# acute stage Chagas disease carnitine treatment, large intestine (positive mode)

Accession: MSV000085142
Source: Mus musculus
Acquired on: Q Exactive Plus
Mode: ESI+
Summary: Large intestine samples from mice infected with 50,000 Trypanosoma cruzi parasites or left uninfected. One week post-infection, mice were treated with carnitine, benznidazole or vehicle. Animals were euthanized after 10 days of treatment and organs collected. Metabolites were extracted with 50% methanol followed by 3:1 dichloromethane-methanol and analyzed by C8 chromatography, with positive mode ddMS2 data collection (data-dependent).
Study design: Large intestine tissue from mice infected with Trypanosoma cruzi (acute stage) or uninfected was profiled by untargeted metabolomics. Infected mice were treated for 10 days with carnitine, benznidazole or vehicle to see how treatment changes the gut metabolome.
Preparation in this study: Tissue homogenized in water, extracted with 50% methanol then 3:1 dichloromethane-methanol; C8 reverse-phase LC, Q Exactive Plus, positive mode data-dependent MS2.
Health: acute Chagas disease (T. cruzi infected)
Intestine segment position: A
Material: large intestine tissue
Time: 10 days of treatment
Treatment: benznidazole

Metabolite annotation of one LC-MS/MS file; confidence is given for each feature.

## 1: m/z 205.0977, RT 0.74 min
<60.0451, 20>(C2H6NO+) <60.0814, 11> <84.0812, 18>(C5H10N+) <85.0288, 24>(C4H5O2+) <86.0968, 13> <100.0218, 17> <112.1123, 13> <117.0700, 10>(C9H9+ (loss of C2H4N2O2)) <118.0652, 35>(C8H8N+ (loss of C3H5NO2)) <129.1385, 10> <132.0808, 9>(C9H10N+ (loss of C2H3NO2)) <142.0321, 10> <144.0807, 17>(C10H10N+ (loss of CH3NO2)) <146.0273, 14> <146.0599, 89>(C9H8NO+ (loss of C2H5NO)) <159.0916, 10>(C10H11N2+ (loss of CH2O2)) <188.0704, 100>(C11H10NO2+ (loss of NH3)) <189.0739, 13>
Ion C11H13N2O2+, likely [M+H]+ of C11H12N2O2; structure open.
Ranked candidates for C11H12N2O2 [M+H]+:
- Tryptophan, NC(Cc1c[nH]c2ccccc12)C(=O)O, p=38%
- 2-(1H-indol-3-ylmethylamino)acetic acid, O=C(O)CNCc1c[nH]c2ccccc12, p=3%
- other, p=59%

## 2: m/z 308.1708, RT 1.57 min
<55.0549, 17>(C4H7+) <56.0502, 16>(C3H6N+) <67.0548, 59>(C5H7+) <69.0706, 18>(C5H9+) <70.0657, 100>(C4H8N+) <72.0813, 34>(C4H10N+) <76.0220, 16> <79.0547, 15>(C6H7+) <81.0704, 63>(C6H9+) <84.0448, 97>(C4H6NO+) <84.0812, 75>(C5H10N+) <86.0968, 40>(C5H12N+) <95.0860, 62>(C7H11+) <109.1013, 27>(C8H13+) <120.0812, 18>(C8H10N+) <129.1024, 43> <130.0497, 39>(C5H8NO3+) <137.0600, 17>(C8H9O2+)
Tentative composition C13H26NO7+. Another ion of the same compound would help confirm this.

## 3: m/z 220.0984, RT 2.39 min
<55.0550, 31>(C4H7+) <79.0547, 27>(C6H7+) <81.0704, 19>(C6H9+) <84.0812, 23>(C5H10N+) <91.0546, 27>(C7H7+) <97.1015, 35> <103.0544, 19>(C8H7+) <105.0701, 100>(C8H9+) <107.0493, 24>(C7H7O+) <120.0810, 23>(C8H10N+) <125.0962, 31> <129.0699, 20>(C10H9+ (loss of C2H5NO3)) <146.0961, 20>(C10H12N+ (loss of C2H2O3)) <174.0912, 88>(C11H12NO+ (loss of CH2O2)) <176.1433, 29> <177.0910, 36>(C11H13O2+ (loss of HNCO)) <203.1096, 37> <220.0966, 99>(precursor)
Composition C12H14NO3+; not identified further. Class: Carboxylic acids and derivatives.

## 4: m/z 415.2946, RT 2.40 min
<69.0705, 8>(C5H9+) <70.0657, 43>(C4H8N+) <72.0813, 21>(C4H10N+) <84.0448, 10>(C4H6NO+) <84.0812, 19>(C5H10N+) <86.0968, 100>(C5H12N+) <87.1001, 5> <88.0397, 8>(C3H6NO2+) <89.0603, 4> <110.0716, 7>(C5H8N3+) <116.0709, 5>(C5H10NO2+) <120.0809, 10>(C8H10N+) <129.1023, 7>(C6H13N2O+) <132.1018, 5>(C6H14NO2+) <143.1180, 6>(C7H15N2O+) <181.0493, 23>(C9H9O4+) <199.1804, 13>(C11H23N2O+) <227.1752, 9>(C12H23N2O2+)
Ion C20H39N4O5+, likely [M+H]+ of C20H38N4O5; structure open.

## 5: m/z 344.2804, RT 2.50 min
<55.0550, 26>(C4H7+) <57.0706, 39>(C4H9+) <60.0451, 29> <67.0548, 41>(C5H7+) <69.0705, 33>(C5H9+) <70.0657, 35> <79.0548, 30>(C6H7+) <81.0704, 48>(C6H9+) <82.0656, 59> <84.0812, 25> <86.0969, 22> <91.0546, 30>(C7H7+) <93.0703, 38>(C7H9+) <95.0860, 32>(C7H11+) <105.0702, 24>(C8H9+) <107.0859, 20>(C8H11+) <119.0857, 24>(C9H11+) <308.2578, 100>(C19H34NO2+ (loss of 2 H2O))
Tentative composition C19H38NO4+.
